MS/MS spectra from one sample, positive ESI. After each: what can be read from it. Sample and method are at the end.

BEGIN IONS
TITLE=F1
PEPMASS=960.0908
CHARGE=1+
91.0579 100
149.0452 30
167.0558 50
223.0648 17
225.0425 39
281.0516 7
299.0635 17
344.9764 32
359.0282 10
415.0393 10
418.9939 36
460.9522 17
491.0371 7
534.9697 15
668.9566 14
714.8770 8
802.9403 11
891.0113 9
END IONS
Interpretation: Unknown. RT = 11.3 min

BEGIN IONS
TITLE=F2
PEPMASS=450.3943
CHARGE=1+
81.0706 10 C6H9+
83.0862 4
91.0549 4 C7H7+
93.0705 14 C7H9+
95.0861 4
107.0859 100 C8H11+
109.1016 7 C8H13+
123.1171 96 C9H15+
133.1014 19 C10H13+
151.1120 30 C10H15O+
168.1384 22 C10H18NO+
169.1226 11 C10H17O2+
169.1417 5
185.1650 4
186.1490 7 C10H20NO2+
186.1683 3
282.2798 8 C18H36NO+
283.2632 75 C18H35O2+
END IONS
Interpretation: Ion formula C28H52NO3+; adduct and structure open. (p = 0.96). RT = 11.3 min

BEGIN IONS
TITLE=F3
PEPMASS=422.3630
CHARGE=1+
81.0706 4 C6H9+
95.0861 23 C7H11+
97.1018 11 C7H13+
112.1128 3
122.0968 3
123.0807 6 C8H11O+
140.1071 100 C8H14NO+
141.0912 6 C8H13O2+
158.1178 59 C8H16NO2+
158.1545 3
END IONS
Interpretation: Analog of FA 18:1 amide of gamma-aminobutyric acid; mass difference +54.0470, +C4H6. Ion C26H48NO3+, neutral C26H47NO3. The link is tentative. RT = 11.3 min

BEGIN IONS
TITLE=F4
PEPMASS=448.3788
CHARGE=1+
79.0548 8 C6H7+
81.0705 7 C6H9+
84.0813 10 C5H10N+
85.0654 100 C5H9O+
91.0548 6 C7H7+
93.0706 13 C7H9+
95.0860 7 C7H11+
107.0858 22 C8H11+
109.0650 9 C7H9O+
121.1012 12 C9H13+
125.0964 12 C8H13O+
131.0856 16 C10H11+
148.1119 8 C10H14N+
149.0961 40 C10H13O+
153.0910 18 C9H13O2+
166.1226 46 C10H16NO+
167.1068 13 C10H15O2+
282.2796 8 C18H36NO+
END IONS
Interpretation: Ion formula C28H50NO3+; adduct and structure open. (p = 0.99). RT = 11.4 min

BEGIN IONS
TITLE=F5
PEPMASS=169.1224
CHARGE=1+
79.0549 2
81.0706 9 C6H9+
91.0548 12 C7H7+
93.0704 100 C7H9+
95.0497 4 C6H7O+
105.0703 16 C8H9+
107.0859 12 C8H11+
109.0653 2
109.1016 4 C8H13+
111.0809 10 C7H11O+
111.0921 4
123.1171 4 C9H15+
133.1013 41 C10H13+
151.1117 7 C10H15O+
END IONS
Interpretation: Ion formula C10H17O2+; adduct and structure open. (p = 1.00). RT = 11.4 min

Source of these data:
Acquired on: Q Exactive
Run type: blank
Dataset: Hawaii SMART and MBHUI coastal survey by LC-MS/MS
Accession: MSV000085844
